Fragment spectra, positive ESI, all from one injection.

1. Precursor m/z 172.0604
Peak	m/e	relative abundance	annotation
1	55.055	36	C4H7+
2	56.050	48	C3H6N+
3	70.065	62	C4H8N+
4	72.045	34	C3H6NO+
5	72.081	40	C4H10N+ loss of C3O4
6	84.044	100	C4H6NO+ loss of C3H4O3
7	85.040	32
8	98.060	43	C5H8NO+ loss of C2H2O3
9	99.055	37
10	126.055	49	C6H8NO2+ loss of CH2O2
11	126.091	75
12	126.128	67
13	127.050	62
14	155.045	53
ID: Ion formula C7H10NO4+; adduct and structure open. Class: Carboxylic acids and derivatives. Confidence 1.00. RT 10 s.
Structure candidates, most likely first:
N-acetyl-dl-glutamic acid, CC(=O)NC(CCC(=O)O)C(=O)O as [M+H-H2O]+ (24%)
2-(ethynylamino)pentanedioic acid, C#CNC(CCC(=O)O)C(=O)O as [M+H]+ (6%)
CC(=O)C(=O)NC(C(=O)O)C(C)O as [M+H-H2O]+ (in silico) (4%)
something else (66%)

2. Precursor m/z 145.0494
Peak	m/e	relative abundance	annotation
1	53.039	7	C4H5+ loss of C2H4O4
2	57.034	10	C3H5O+ loss of C3H4O3
3	62.929	8
4	71.049	39	C4H7O+ loss of C2H2O3
5	81.034	10	C5H5O+ loss of CH2O2 + H2O
6	84.960	7
7	85.028	5
8	97.008	4
9	99.044	100	C5H7O2+ loss of CH2O2
10	103.956	5
11	121.966	21
12	122.019	13
13	127.039	20	C6H7O3+ loss of H2O
14	145.050	19	precursor
ID: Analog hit: 5-Hydroxymethyl-2-furancarboxaldehyde | O=Cc1ccc(CO)o1 | [M+H]+ | delta +18.0106 | +H2O. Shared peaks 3, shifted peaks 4. Ion formula C6H9O4+. The link is tentative. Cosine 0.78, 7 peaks. RT 103 s.

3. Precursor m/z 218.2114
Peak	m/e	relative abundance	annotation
1	56.965	7
2	57.070	5	C4H9+
3	70.065	11
4	71.086	3	C5H11+
5	88.076	15
6	102.092	4
7	106.086	9
8	131.002	9
9	149.012	11
10	177.007	9
11	194.945	4
12	200.128	2
13	200.201	8	C12H26NO+ loss of H2O
14	218.211	100	precursor
ID: Ion formula C12H28NO2+; adduct and structure open. Confidence 1.00. RT 146 s.

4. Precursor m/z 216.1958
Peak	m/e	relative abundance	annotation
1	55.055	66	C4H7+
2	57.070	25	C4H9+
3	69.070	56	C5H9+
4	81.070	44	C6H9+
5	83.085	71	C6H11+
6	86.096	31
7	95.085	29	C7H11+
8	97.101	52	C7H13+
9	107.086	30	C8H11+
10	133.929	51
11	151.939	34
12	163.148	100	C12H19+ loss of 2 H2O + NH3
13	181.159	57	C12H21O+ loss of H2O + NH3
14	198.185	31	C12H24NO+ loss of H2O
ID: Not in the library, but it fragments like 12-Hydroxy lauric acid (O=C(O)CCCCCCCCCCCO) offset by -0.9840 = +HN -O. (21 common, 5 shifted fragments) Formula C12H25NO2, [M+H]+. Treat the relationship as a lead only. RT 153 s.

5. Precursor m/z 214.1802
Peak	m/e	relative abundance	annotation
1	55.055	17	C4H7+
2	61.011	33
3	67.054	35	C5H7+
4	69.070	22	C5H9+
5	79.021	13
6	81.070	48	C6H9+
7	83.085	15	C6H11+
8	85.065	14	C5H9O+
9	95.086	100	C7H11+
10	109.101	20	C8H13+
11	131.930	19
12	161.132	38	C12H17+ loss of 2 H2O + NH3
13	179.143	18	C12H19O+ loss of H2O + NH3
14	191.146	19
ID: Ion formula C12H24NO2+; adduct and structure open. Confidence 0.99. RT 157 s.

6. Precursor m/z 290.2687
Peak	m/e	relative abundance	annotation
1	56.050	9	C3H6N+
2	57.070	7	C4H9+
3	58.065	5	C3H8N+
4	74.060	9	C3H8NO+
5	88.076	30	C4H10NO+
6	118.086	6	C5H12NO2+
7	121.028	3
8	122.081	5	C4H12NO3+
9	125.997	1
10	150.993	1
11	242.248	34	C15H32NO+ loss of CH4O2
12	267.058	7
13	272.258	2	C16H34NO2+ loss of H2O
14	290.269	100	precursor
ID: Ion formula C16H36NO3+; adduct and structure open. Class: Organonitrogen compounds. Confidence 0.99. RT 161 s.

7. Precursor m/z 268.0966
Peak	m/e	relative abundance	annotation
1	57.070	1
2	136.062	17
3	184.112	33	C13H14N+ loss of C3O3
4	196.113	1
5	212.107	28	C14H14NO+ loss of C2O2
6	240.102	1	C15H14NO2+ loss of CO
7	268.097	100	precursor
ID: Ion formula C16H14NO3+; adduct and structure open. Class: Coumarins and derivatives. Possibly formed in the source. Confidence 0.97. RT 168 s.

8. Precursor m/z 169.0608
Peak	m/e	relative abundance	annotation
1	55.055	10	C4H7+
2	56.050	3
3	72.044	45	C3H6NO+ loss of C4H3NO2
4	72.081	11
5	83.086	11
6	84.044	100	C4H6NO+ loss of C3H3NO2
7	86.096	7
8	89.071	39
9	98.097	5
10	100.076	3
11	126.055	3
12	126.091	6
13	130.050	73	C5H8NO3+ loss of C2HN
14	143.118	3
ID: Ion formula C7H9N2O3+; adduct and structure open. Confidence 0.96. RT 181 s.

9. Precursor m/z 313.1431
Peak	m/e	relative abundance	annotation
1	57.034	3
2	57.070	12	C4H9+
3	67.054	5	C5H7+
4	69.070	3
5	71.086	6	C5H11+
6	81.070	4	C6H9+
7	83.086	2
8	85.101	4
9	91.054	100	C7H7+
10	95.085	6	C7H11+
11	109.101	3
12	149.023	35	C8H5O3+
ID: [M+H]+ of C19H20O4: Benzyl butyl phthalate, CCCCOC(=O)c1ccccc1C(=O)OCc1ccccc1, or an isomer much like it. Class: Benzene and substituted derivatives. Confidence 0.92. RT 183 s.
Structure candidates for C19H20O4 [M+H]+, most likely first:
Benzyl butyl phthalate, CCCCOC(=O)c1ccccc1C(=O)OCc1ccccc1 (92%)
something else (8%)

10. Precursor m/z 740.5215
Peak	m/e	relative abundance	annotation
1	55.055	14	C4H7+
2	57.070	37	C4H9+
3	67.054	38	C5H7+
4	71.086	22	C5H11+
5	79.054	24	C6H7+
6	81.070	33	C6H9+
7	91.054	46	C7H7+
8	93.070	18	C7H9+
9	95.086	34	C7H11+
10	105.070	23	C8H9+
11	109.101	13	C8H13+
12	119.086	20	C9H11+
13	313.274	61	C19H37O3+
14	599.503	100	C39H67O4+
ID: phosphatidylethanolamine; PE 36:4; C41H74NO8P; [M+H]+. RT 221 s.

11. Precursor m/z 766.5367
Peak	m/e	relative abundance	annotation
1	55.055	33	C4H7+
2	57.070	28	C4H9+
3	67.054	66	C5H7+
4	69.070	33	C5H9+
5	79.054	40	C6H7+
6	81.070	50	C6H9+
7	91.054	62	C7H7+
8	93.070	36	C7H9+
9	95.086	45	C7H11+
10	105.070	32	C8H9+
11	184.073	28	C5H15NO4P+
12	339.289	47	C21H39O3+
13	341.305	23	C21H41O3+
14	625.518	100	C41H69O4+
ID: Ion formula C43H77NO8P+; adduct and structure open. Class: Glycerophospholipids. Confidence 0.99. RT 225 s.

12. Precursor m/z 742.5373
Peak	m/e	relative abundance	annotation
1	55.055	21	C4H7+
2	57.070	13	C4H9+
3	67.054	50	C5H7+
4	69.070	23	C5H9+
5	79.054	21	C6H7+
6	81.070	47	C6H9+
7	83.085	14	C6H11+
8	91.054	11	C7H7+
9	93.070	21	C7H9+
10	95.085	38	C7H11+
11	107.085	10	C8H11+
12	109.101	14	C8H13+
13	121.101	11	C9H13+
14	601.519	100	C39H69O4+
ID: Ion formula C41H77NO8P+; adduct and structure open. Class: Glycerophospholipids. Confidence 1.00. RT 231 s.

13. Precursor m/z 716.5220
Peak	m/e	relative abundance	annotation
1	55.055	12	C4H7+
2	57.070	30	C4H9+
3	67.054	47	C5H7+
4	69.070	16	C5H9+
5	71.086	17	C5H11+
6	79.054	11	C6H7+
7	81.070	45	C6H9+
8	83.086	9	C6H11+
9	85.101	7	C6H13+
10	91.054	7	C7H7+
11	93.070	10	C7H9+
12	95.086	39	C7H11+
13	109.101	11	C8H13+
14	575.503	100	C37H67O4+
ID: Fragments are those of a phosphatidylethanolamine. Mass fits PE 34:2, C39H74NO8P, as [M+H]+. RT 231 s.

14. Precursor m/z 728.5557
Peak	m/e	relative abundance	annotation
1	55.054	32	C4H7+
2	57.034	22	C3H5O+
3	57.070	43	C4H9+
4	67.054	58	C5H7+
5	69.070	49	C5H9+
6	81.070	61	C6H9+
7	83.085	26	C6H11+
8	93.070	36	C7H9+
9	95.086	51	C7H11+
10	97.101	13	C7H13+
11	337.274	100	C21H37O3+
12	339.289	31	C21H39O3+
13	392.292	35	C20H43NO4P+
14	587.536	59
ID: Ion C41H79NO7P+, likely [M+H]+ of C41H78NO7P; structure open. Class: Glycerophospholipids. Confidence 0.95. RT 240 s.

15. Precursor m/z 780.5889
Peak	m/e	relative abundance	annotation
1	55.055	20	C4H7+
2	57.070	29	C4H9+
3	67.054	44	C5H7+
4	69.070	23	C5H9+
5	71.086	21	C5H11+
6	79.054	26	C6H7+
7	81.070	42	C6H9+
8	91.054	33	C7H7+
9	93.070	30	C7H9+
10	95.085	27	C7H11+
11	105.070	18	C8H9+
12	389.305	100	C25H41O3+
13	392.292	25	C20H43NO4P+
14	639.568	23
ID: Ion formula C45H83NO7P+; adduct and structure open. Confidence 1.00. RT 253 s.

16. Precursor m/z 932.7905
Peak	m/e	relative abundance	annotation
1	67.054	100	C5H7+
2	69.070	46	C5H9+
3	79.054	55	C6H7+
4	81.070	98	C6H9+
5	83.085	33	C6H11+
6	91.054	40	C7H7+
7	93.070	63	C7H9+
8	95.086	80	C7H11+
9	107.085	30	C8H11+
10	109.101	31	C8H13+
11	121.101	33	C9H13+
12	277.216	30	C18H29O2+
13	603.534	40	C39H71O4+
14	615.497	38	C39H67O5+
ID: Best ion formula, uncertain: C57H106NO8+. RT 299 s.

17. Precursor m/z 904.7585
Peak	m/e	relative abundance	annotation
1	67.054	100	C5H7+
2	69.070	31	C5H9+
3	71.086	22	C5H11+
4	79.054	52	C6H7+
5	81.070	99	C6H9+
6	91.054	41	C7H7+
7	93.070	56	C7H9+
8	95.085	80	C7H11+
9	105.070	25	C8H9+
10	107.086	29	C8H11+
11	109.101	27	C8H13+
12	277.217	29	C18H29O2+
13	575.502	58	C37H67O4+
14	613.483	26
ID: Best ion formula, uncertain: C55H102NO8+. RT 313 s.

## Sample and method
MS platform: Q Exactive
Run type: blank
Method: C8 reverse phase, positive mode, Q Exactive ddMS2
Project: Mice GIMap Small-Intestine Positive
